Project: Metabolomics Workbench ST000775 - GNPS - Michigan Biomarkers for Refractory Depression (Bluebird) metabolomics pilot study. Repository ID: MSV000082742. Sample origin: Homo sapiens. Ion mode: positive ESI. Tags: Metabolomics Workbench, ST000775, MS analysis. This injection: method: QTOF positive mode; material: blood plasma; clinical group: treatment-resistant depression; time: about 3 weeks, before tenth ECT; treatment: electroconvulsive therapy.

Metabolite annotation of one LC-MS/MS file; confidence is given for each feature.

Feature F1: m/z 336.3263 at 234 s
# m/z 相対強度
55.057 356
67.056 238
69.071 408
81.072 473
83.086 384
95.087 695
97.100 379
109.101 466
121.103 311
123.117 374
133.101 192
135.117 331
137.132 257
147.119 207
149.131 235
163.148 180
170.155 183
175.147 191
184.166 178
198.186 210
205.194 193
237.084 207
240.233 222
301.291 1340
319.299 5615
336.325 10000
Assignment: Fragment formulas: 319.299 C22H39O+, 301.291 C22H37+. The ion is C22H42NO+.

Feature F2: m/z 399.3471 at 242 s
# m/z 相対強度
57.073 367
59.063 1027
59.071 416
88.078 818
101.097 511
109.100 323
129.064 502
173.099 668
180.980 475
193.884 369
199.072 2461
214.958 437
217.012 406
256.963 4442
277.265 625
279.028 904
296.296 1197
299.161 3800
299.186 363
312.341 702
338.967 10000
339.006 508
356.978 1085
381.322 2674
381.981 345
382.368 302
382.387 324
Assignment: Not annotated.

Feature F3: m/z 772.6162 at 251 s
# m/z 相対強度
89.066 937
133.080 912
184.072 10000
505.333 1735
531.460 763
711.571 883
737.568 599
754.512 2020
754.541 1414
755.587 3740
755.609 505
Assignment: Peaks explained: 711.571 C42H80O6P+, 505.333 C26H50O7P+, 184.072 C5H15NO4P+. Level 3: PC O-36:2 | C44H86NO7P | [M+H]+.

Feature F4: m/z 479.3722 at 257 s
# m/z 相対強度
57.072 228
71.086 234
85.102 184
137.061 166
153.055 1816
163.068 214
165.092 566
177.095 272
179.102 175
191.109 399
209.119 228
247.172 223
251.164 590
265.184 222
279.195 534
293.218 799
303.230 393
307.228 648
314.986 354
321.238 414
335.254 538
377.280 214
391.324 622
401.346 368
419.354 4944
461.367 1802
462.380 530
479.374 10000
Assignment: Ion C29H51O5+, likely [M+H]+ of C29H50O5; structure open.

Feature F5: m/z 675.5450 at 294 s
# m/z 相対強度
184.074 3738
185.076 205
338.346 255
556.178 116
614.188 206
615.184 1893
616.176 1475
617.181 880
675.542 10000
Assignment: SM 32:1;O2, C37H75N2O6P, [M+H]+; sphingomyelin by its class-specific fragments.

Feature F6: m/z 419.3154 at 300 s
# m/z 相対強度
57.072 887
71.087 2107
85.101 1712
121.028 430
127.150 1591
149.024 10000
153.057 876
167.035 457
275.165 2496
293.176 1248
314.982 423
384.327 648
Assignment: Level 3: C26H42O4 | [M+H]+ | Bis(3,5,5-trimethylhexyl) phthalate or isomer | CC(CCOC(=O)c1ccccc1C(=O)OCCC(C)CC(C)(C)C)CC(C)(C)C

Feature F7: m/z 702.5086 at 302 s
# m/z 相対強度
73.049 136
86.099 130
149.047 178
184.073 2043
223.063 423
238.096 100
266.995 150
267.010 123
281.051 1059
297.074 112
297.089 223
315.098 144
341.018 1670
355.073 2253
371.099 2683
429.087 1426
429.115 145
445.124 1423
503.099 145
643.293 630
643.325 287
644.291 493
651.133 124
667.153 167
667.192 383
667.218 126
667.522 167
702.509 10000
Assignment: Level 3: PC 30:2 | C38H72NO8P | [M+H]+. Sum composition; the individual chains are not resolved.

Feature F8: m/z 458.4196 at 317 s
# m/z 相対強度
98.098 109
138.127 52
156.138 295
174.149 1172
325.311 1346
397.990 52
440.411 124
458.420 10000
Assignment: Ion C27H56NO4+, likely [M+H]+ of C27H55NO4; structure open. Likely class: Fatty Acyls.
Chance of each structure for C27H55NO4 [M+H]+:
  CCCCCCCCCCCCCCCCCC(=O)OC(C)CN(CC(C)O)CC(C)O (in silico): 0.10
  other: 0.90

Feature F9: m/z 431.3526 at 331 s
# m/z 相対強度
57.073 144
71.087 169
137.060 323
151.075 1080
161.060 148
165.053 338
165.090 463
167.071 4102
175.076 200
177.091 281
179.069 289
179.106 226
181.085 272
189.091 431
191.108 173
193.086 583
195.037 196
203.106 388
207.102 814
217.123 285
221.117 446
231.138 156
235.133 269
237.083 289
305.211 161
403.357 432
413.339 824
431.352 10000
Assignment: Main product ions: 221.117 C13H17O3+, 207.102 C12H15O3+, 193.086 C11H13O3+, 167.071 C9H11O3+, 165.090 C10H13O2+, 151.075 C9H11O2+. The ion is C28H47O3+.

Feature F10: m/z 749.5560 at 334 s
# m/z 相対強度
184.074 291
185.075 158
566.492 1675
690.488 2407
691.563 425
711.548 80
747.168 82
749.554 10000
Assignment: Ion C41H79N2NaO6P+, likely [M+Na]+ of C41H79N2O6P; structure open.

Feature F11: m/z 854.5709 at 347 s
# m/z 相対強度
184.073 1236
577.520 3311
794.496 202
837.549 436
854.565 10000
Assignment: Assigned ions: 837.549 C43H82O13P+, 577.520 C37H69O4+, 184.073 C5H15NO4P+. Formula only (level 4): ion C43H85NO13P+; adduct uncertain.

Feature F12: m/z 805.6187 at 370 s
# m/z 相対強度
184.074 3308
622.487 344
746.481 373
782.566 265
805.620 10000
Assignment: Unassigned.

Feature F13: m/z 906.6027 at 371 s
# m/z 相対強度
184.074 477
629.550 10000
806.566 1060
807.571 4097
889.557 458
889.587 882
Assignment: Fragments: 889.587 C47H86O13P+, 629.550 C41H73O4+, 184.074 C5H15NO4P+. The ion is C47H89NO13P+.

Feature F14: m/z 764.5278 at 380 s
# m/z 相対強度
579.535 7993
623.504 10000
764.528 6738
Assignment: The ion is C43H75NO8P+.

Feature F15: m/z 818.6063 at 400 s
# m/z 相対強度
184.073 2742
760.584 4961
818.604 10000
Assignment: ether phosphatidylcholine; PC O-40:7; C48H84NO7P; [M+H]+.

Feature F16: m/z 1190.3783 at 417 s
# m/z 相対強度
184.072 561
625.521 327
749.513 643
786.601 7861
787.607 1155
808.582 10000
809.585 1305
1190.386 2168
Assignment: No confident match or formula.

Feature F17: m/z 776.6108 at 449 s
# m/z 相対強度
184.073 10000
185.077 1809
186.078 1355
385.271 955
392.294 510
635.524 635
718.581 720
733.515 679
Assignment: Assigned ions: 718.581 C40H81NO7P+, 385.271 C18H42O6P+, 184.073 C5H15NO4P+. Fragments are those of a phosphatidylcholine. Mass fits PC 35:0, C43H86NO8P, as [M+H]+.

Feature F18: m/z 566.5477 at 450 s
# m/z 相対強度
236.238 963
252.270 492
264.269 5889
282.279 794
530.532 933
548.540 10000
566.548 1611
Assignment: Fragments: 548.540 C36H70NO2+, 264.269 C18H34N+, 236.238 C16H30N+. ceramide; Cer 18:1;O2/18:0; C36H71NO3; [M+H]+.

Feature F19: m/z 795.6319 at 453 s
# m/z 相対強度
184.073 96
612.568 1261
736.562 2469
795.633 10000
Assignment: Ion C44H89N2NaO6P+, likely [M+Na]+ of C44H89N2O6P; structure open.

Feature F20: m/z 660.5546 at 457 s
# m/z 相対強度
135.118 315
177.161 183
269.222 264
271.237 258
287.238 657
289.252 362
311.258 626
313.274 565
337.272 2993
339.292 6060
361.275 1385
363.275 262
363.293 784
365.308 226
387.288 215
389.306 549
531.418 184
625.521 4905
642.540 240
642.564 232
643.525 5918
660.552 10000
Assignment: Best formula C39H75NO5 as [M+Na]+; not identified further.
